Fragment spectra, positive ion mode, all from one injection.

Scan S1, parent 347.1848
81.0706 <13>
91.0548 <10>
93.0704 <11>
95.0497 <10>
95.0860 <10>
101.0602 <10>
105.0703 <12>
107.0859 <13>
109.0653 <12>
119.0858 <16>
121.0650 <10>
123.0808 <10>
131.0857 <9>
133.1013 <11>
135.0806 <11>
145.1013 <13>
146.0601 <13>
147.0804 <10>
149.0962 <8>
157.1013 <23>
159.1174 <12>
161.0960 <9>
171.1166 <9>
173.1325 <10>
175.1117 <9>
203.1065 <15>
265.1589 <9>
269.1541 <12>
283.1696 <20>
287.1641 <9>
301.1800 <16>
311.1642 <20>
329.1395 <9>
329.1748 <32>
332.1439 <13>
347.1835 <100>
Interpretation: Not annotated. RT = 403 s

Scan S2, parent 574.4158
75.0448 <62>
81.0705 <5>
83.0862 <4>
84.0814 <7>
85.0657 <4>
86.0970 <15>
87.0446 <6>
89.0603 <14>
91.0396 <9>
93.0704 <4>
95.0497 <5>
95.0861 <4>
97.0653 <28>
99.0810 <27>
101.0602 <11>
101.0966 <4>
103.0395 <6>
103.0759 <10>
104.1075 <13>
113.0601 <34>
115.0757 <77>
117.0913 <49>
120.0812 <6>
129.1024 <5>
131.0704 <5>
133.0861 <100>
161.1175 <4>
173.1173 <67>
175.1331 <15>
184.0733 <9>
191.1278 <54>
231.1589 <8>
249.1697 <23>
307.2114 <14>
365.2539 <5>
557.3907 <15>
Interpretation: Fragment formulas: 173.1173 C9H17O3+, 133.0861 C6H13O3+, 115.0757 C6H11O2+. Likely formula C27H56O11 ([M+NH4]+, ion C27H60NO11+). (p = 0.95). RT = 424 s

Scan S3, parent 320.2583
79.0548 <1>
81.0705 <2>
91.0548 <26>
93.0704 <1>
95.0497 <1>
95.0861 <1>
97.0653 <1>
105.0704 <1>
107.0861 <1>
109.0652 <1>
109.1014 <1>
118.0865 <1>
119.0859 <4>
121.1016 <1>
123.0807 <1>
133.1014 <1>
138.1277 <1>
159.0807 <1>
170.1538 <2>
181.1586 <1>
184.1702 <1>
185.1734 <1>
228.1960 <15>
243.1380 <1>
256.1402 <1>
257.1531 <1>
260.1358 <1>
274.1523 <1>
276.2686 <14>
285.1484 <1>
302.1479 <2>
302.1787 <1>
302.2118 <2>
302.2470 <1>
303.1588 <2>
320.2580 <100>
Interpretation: Fragment formulas: 276.2686 C19H34N+, 228.1960 C13H26NO2+, 170.1538 C10H20NO+, 119.0859 C9H11+, 91.0548 C7H7+, 81.0705 C6H9+. Likely formula C20H33NO2 ([M+H]+, ion C20H34NO2+). (p = 0.84). RT = 416 s

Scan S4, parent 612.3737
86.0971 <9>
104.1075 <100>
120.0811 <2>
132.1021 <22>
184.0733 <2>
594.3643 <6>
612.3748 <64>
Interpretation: Peaks explained: 132.1021 C6H14NO2+, 104.1075 C5H14NO+, 86.0971 C5H12N+. The ion is best explained as C32H54NO10+. RT = 410 s

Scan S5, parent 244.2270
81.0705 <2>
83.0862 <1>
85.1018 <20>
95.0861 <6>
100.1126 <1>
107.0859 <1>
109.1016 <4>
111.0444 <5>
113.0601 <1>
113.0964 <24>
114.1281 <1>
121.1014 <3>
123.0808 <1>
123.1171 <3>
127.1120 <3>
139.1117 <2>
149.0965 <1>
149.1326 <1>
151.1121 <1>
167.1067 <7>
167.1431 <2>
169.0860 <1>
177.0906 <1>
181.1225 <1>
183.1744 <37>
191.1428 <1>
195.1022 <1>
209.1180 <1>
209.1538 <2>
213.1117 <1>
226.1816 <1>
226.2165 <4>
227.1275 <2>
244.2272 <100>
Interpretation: Assigned ions: 183.1744 C12H23O+, 113.0964 C7H13O+. Likely formula C14H29NO2 ([M+H]+, ion C14H30NO2+). (p = 0.85). RT = 415 s.
Structure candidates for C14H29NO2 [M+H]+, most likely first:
- CCCCCCC(=O)CCCCCNCCO (in silico) 0.12
- other 0.88

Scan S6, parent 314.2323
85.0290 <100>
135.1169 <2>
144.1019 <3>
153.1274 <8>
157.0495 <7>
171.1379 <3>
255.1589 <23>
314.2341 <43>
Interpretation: Main product ions: 255.1589 C14H23O4+, 85.0290 C4H5O2+. acylcarnitine; CAR 10:1; C17H31NO4; [M+H]+. RT = 427 s

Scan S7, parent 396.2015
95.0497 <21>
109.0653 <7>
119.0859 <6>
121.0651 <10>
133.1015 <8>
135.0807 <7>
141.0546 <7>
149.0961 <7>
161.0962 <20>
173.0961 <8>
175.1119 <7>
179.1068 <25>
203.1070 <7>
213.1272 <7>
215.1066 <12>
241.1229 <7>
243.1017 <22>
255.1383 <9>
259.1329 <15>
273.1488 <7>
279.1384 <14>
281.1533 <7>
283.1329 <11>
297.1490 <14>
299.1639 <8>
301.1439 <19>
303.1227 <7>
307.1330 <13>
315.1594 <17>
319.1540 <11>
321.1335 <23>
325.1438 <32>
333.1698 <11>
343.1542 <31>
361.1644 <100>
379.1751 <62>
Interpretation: Fragments: 379.1751 C20H27O7+, 361.1644 C20H25O6+, 343.1542 C20H23O5+, 325.1438 C20H21O4+, 321.1335 C17H21O6+, 179.1068 C11H15O2+. Likely formula C20H26O7 ([M+NH4]+, ion C20H30NO7+). (p = 0.99). RT = 418 s

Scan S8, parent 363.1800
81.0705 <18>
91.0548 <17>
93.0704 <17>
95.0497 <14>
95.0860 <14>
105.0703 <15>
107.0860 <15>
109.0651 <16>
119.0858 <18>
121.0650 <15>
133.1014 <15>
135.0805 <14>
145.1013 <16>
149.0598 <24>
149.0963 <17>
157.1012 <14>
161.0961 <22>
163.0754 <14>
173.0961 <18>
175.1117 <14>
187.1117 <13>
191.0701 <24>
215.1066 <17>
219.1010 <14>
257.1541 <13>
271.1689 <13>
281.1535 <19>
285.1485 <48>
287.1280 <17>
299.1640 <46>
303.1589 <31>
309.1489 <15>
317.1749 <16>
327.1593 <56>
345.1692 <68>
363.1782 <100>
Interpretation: No confident match or formula. RT = 410 s

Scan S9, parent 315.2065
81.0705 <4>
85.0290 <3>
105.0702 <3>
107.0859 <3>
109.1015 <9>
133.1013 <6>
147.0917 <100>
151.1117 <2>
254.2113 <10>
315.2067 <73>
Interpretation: Main product ions: 147.0917 C9H11N2+, 133.1013 C10H13+, 109.1015 C8H13+, 81.0705 C6H9+. The ion is C19H27N2O2+. (p = 0.96). RT = 414 s

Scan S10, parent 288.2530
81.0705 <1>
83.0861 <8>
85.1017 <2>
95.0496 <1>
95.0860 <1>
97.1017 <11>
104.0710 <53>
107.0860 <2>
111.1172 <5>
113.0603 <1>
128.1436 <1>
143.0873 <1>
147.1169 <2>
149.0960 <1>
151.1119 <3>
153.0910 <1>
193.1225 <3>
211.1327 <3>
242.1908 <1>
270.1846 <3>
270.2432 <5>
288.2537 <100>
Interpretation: Peaks explained: 270.2432 C16H32NO2+, 104.0710 C4H10NO2+, 97.1017 C7H13+, 83.0861 C6H11+. The ion is C16H34NO3+. (p = 0.99). RT = 401 s

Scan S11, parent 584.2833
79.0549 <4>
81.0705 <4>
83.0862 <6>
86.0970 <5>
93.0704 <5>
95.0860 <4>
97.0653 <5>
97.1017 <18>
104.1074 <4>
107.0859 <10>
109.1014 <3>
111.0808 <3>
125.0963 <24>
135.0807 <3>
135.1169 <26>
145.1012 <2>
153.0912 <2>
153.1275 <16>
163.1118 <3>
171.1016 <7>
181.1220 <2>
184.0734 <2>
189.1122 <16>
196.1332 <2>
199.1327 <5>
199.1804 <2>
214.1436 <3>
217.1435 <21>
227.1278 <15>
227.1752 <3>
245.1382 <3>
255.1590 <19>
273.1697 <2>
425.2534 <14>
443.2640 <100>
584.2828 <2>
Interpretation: Fragments: 443.2640 C23H39O8+, 135.1169 C10H15+. The ion is C25H47NO12P+. Likely class: Glycerophospholipids. (p = 0.99). RT = 422 s

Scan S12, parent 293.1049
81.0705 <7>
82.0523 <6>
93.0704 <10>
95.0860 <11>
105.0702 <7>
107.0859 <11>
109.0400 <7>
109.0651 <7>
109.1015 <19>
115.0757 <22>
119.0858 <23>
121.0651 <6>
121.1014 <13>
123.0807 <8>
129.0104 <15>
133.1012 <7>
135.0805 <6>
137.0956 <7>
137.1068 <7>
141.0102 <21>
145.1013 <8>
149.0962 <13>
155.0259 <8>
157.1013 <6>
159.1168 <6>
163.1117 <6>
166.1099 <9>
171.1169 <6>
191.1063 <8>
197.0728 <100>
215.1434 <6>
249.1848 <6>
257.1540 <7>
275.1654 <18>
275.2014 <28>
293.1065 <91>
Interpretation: Fragment formulas: 197.0728 C11H14ClO+, 119.0858 C9H11+. [M+H]+ of C15H17ClN2O2: Climbazole, CC(C)(C)C(=O)C(Oc1ccc(Cl)cc1)n1ccnc1, or an isomer much like it. (p = 0.98). RT = 436 s.
Structure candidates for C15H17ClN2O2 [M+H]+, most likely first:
- Climbazole, CC(C)(C)C(=O)C(Oc1ccc(Cl)cc1)n1ccnc1 0.49
- other 0.51

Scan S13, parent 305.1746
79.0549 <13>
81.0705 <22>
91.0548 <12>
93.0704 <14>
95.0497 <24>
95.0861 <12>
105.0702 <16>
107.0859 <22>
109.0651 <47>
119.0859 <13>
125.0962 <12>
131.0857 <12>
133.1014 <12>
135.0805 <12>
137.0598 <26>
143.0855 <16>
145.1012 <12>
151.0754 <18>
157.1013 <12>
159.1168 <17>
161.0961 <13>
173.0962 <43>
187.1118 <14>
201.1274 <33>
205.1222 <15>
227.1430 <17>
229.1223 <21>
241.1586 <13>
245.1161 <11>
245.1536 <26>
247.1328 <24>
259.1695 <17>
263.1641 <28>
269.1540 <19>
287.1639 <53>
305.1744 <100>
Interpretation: Assigned ions: 287.1639 C18H23O3+, 109.0651 C7H9O+. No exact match. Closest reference: Dihydroartemisinin, CC1CCC2C(C)C(O)OC3OC4(C)CCC1C32OO4 ([M+H-2H2O]+ 249.1485), shifted by +56.0262 (+C3H4O). Ion formula C18H25O4+. The formula is firmer than the structure. RT = 436 s

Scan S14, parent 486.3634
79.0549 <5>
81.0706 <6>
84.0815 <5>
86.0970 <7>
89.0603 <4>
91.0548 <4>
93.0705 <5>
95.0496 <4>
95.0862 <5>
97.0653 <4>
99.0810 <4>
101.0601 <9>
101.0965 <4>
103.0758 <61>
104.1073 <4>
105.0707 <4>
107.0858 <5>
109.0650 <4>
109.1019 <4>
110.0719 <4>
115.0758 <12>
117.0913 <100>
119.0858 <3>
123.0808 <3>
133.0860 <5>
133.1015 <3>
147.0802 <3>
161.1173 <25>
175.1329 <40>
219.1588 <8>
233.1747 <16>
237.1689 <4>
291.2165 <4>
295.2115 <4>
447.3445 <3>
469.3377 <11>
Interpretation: Main product ions: 233.1747 C12H25O4+, 175.1329 C9H19O3+, 161.1173 C8H17O3+, 117.0913 C6H13O2+, 115.0758 C6H11O2+, 103.0758 C5H11O2+. Likely formula C23H48O9 ([M+NH4]+, ion C23H52NO9+). (p = 0.95). RT = 427 s

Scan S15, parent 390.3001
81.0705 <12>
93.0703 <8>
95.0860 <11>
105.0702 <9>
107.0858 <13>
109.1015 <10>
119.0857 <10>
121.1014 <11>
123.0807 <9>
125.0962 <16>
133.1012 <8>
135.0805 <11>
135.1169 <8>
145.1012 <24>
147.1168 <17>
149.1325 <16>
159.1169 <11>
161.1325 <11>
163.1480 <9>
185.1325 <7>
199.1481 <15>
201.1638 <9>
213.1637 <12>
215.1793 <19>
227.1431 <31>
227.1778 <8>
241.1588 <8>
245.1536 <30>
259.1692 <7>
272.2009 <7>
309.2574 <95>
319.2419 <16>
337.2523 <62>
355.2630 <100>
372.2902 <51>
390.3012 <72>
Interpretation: Fragment formulas: 355.2630 C24H35O2+, 309.2574 C23H33+. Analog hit: 12-Ketolithocholic acid | CC(CCC(=O)O)C1CCC2C3CCC4CC(O)CCC4(C)C3CC(=O)C12C | [M+H]+ | delta -0.9840 | +HN -O. Likely C24H39NO3, observed as [M+H]+. Probably O replaced by NH (such as acid to amide); the site is not known. The link is tentative. RT = 428 s

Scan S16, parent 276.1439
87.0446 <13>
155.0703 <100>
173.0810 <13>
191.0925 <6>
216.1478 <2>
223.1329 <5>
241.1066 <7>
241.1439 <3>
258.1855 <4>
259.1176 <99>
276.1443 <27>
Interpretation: Main product ions: 259.1176 C12H19O6+, 241.1066 C12H17O5+, 191.0925 C8H15O5+, 173.0810 C8H13O4+, 155.0703 C8H11O3+, 87.0446 C4H7O2+. The ion is C12H22NO6+. (p = 1.00). RT = 415 s

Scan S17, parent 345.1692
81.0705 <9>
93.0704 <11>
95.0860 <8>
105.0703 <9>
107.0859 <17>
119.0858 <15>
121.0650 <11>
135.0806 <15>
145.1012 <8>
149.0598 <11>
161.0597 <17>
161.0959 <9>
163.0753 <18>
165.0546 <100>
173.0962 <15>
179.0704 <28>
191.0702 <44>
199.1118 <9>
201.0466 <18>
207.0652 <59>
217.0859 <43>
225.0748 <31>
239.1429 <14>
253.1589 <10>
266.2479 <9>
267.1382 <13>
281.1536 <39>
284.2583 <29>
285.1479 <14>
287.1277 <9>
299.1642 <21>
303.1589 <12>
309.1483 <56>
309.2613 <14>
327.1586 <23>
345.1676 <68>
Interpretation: Not annotated. RT = 433 s

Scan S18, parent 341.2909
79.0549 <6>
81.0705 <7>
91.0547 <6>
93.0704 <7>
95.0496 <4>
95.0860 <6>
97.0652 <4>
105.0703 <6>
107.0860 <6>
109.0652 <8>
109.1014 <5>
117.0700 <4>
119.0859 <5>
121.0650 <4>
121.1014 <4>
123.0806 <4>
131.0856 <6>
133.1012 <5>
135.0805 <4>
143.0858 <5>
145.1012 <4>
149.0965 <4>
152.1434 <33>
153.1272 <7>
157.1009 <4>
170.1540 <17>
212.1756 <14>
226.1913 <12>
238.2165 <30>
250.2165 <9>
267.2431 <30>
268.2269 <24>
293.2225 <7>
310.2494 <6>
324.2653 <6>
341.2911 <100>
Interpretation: Fragments: 267.2431 C16H31N2O+, 152.1434 C10H18N+. The ion is C18H37N4O2+. (p = 0.93). RT = 435 s

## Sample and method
Study organism: Lingulodinium
Mass spectrometer: Q Exactive
Run details: material: seawater dissolved organic matter (PPL extracted); method: positive mode; setting: coastal pier, red tide bloom
Dataset: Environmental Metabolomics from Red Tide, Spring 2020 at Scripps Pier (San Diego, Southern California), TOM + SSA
